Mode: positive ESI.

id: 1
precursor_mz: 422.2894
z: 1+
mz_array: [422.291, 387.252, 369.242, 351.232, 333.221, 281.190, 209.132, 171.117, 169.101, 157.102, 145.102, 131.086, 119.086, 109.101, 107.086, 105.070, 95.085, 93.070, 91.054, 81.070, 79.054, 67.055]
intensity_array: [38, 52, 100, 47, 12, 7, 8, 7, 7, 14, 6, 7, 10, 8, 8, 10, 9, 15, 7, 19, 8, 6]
Best ion formula, uncertain: C24H40NO5+. Likely class: Steroids and steroid derivatives. RT = 5.6 min.
Annotated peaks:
  m/z 422.291 C24H40NO5+ precursor
  m/z 387.252 C24H35O4+ loss of H2O + NH3
  m/z 369.242 C24H33O3+ loss of 2 H2O + NH3
  m/z 351.232 C24H31O2+ loss of H9NO3
  m/z 333.221 C24H29O+ loss of H11NO4
  m/z 209.132 C16H17+
  m/z 171.117 C13H15+
  m/z 169.101 C13H13+
  m/z 157.102 C12H13+
  m/z 145.102 C11H13+
  m/z 131.086 C10H11+
  m/z 119.086 C9H11+
  m/z 109.101 C8H13+
  m/z 107.086 C8H11+
  m/z 105.070 C8H9+
  m/z 95.085 C7H11+
  m/z 93.070 C7H9+
  m/z 91.054 C7H7+
  m/z 81.070 C6H9+
  m/z 79.054 C6H7+
  m/z 67.055 C5H7+

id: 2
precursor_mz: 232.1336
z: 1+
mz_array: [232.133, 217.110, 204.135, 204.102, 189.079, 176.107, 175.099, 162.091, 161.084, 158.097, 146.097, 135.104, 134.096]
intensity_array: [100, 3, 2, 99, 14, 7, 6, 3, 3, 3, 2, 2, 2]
Likely formula C14H17NO2 ([M+H]+, ion C14H18NO2+). RT = 5.7 min.
Annotated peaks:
  m/z 232.133 C14H18NO2+ precursor
  m/z 204.102 C12H14NO2+ loss of C2H4
  m/z 189.079 C11H11NO2+•
  m/z 176.107 C11H14NO+ loss of C3H4O
Candidates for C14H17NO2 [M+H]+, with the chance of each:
  6-ethoxy-2,2,4-trimethylquinolin-8-one, CCOC1=CC(=O)C2=NC(C)(C)C=C(C)C2=C1, p=17%
  none of these, p=83%

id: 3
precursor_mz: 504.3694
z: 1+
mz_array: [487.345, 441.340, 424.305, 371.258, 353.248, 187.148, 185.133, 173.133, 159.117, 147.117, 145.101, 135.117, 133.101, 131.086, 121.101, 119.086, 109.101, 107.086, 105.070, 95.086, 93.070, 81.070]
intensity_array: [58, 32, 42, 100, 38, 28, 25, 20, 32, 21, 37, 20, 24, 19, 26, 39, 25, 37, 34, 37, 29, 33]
The ion is C30H50NO5+. RT = 5.7 min.
Annotated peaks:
  m/z 424.305 C24H42NO5+ loss of C6H8
  m/z 371.258 C24H35O3+ loss of C6H15NO2
  m/z 187.148 C14H19+
  m/z 185.133 C14H17+
  m/z 173.133 C13H17+
  m/z 159.117 C12H15+
  m/z 147.117 C11H15+
  m/z 145.101 C11H13+
  m/z 135.117 C10H15+
  m/z 133.101 C10H13+
  m/z 131.086 C10H11+
  m/z 121.101 C9H13+
  m/z 119.086 C9H11+
  m/z 109.101 C8H13+
  m/z 107.086 C8H11+
  m/z 105.070 C8H9+
  m/z 95.086 C7H11+
  m/z 93.070 C7H9+
  m/z 81.070 C6H9+

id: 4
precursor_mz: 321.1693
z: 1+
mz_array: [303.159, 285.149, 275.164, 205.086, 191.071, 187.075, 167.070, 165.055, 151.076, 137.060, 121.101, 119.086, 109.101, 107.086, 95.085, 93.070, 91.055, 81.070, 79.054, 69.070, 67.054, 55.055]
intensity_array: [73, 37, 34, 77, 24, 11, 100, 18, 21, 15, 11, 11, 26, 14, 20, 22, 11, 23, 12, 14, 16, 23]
The ion is C18H25O5+. RT = 5.8 min.
Annotated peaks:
  m/z 303.159 C18H23O4+ loss of H2O
  m/z 285.149 C18H21O3+ loss of 2 H2O
  m/z 275.164 C17H23O3+ loss of CH2O2
  m/z 205.086 C12H13O3+ loss of C6H12O2
  m/z 191.071 C11H11O3+ loss of C7H14O2
  m/z 187.075 C12H11O2+ loss of C6H14O3
  m/z 167.070 C9H11O3+ loss of C9H14O2
  m/z 165.055 C9H9O3+ loss of C9H16O2
  m/z 151.076 C9H11O2+ loss of C9H14O3
  m/z 137.060 C8H9O2+ loss of C10H16O3
  m/z 121.101 C9H13+
  m/z 119.086 C9H11+
  m/z 109.101 C8H13+
  m/z 107.086 C8H11+
  m/z 95.085 C7H11+
  m/z 93.070 C7H9+
  m/z 91.055 C7H7+
  m/z 81.070 C6H9+
  m/z 79.054 C6H7+
  m/z 69.070 C5H9+
  m/z 67.054 C5H7+
  m/z 55.055 C4H7+

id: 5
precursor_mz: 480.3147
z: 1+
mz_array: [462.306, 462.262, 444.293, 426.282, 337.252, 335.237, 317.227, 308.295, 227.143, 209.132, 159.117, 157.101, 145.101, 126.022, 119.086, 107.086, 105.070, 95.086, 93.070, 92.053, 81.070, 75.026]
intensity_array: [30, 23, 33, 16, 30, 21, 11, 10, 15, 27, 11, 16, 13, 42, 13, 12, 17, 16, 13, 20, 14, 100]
Likely formula C27H45NO4S ([M+H]+, ion C27H46NO4S+). Likely class: Steroids and steroid derivatives. RT = 5.9 min.
Annotated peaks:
  m/z 462.306 C27H44NO3S+ loss of H2O
  m/z 444.293 C27H42NO2S+ loss of 2 H2O
  m/z 426.282 C27H40NOS+ loss of 3 H2O
  m/z 337.252 C24H33O+ loss of C3H13NO3S
  m/z 335.237 C24H31O+ loss of C3H15NO3S
  m/z 317.227 C24H29+ loss of C3H17NO4S
  m/z 308.295 C20H38NO+ loss of C7H8O3S
  m/z 227.143 C16H19O+
  m/z 209.132 C16H17+
  m/z 159.117 C12H15+
  m/z 157.101 C12H13+
  m/z 145.101 C11H13+
  m/z 126.022 C2H8NO3S+
  m/z 119.086 C9H11+
  m/z 107.086 C8H11+
  m/z 105.070 C8H9+
  m/z 95.086 C7H11+
  m/z 93.070 C7H9+
  m/z 92.053 C3H10NS+
  m/z 81.070 C6H9+
  m/z 75.026 C3H7S+
Candidates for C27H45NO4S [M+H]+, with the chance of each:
  CSCCNC(=O)CCC(C)C1CCC2C3C(O)CC4CC(O)CCC4(C)C3CC(=O)C12C (in silico), p=14%
  none of these, p=86%

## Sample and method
Organism: Mus musculus
Instrument: Q Exactive
Material: feces
Method: Q Exactive
Strain: C57BL/6J
Data set: Hyperglycemic Gut Antibiotic Resilience
Keywords: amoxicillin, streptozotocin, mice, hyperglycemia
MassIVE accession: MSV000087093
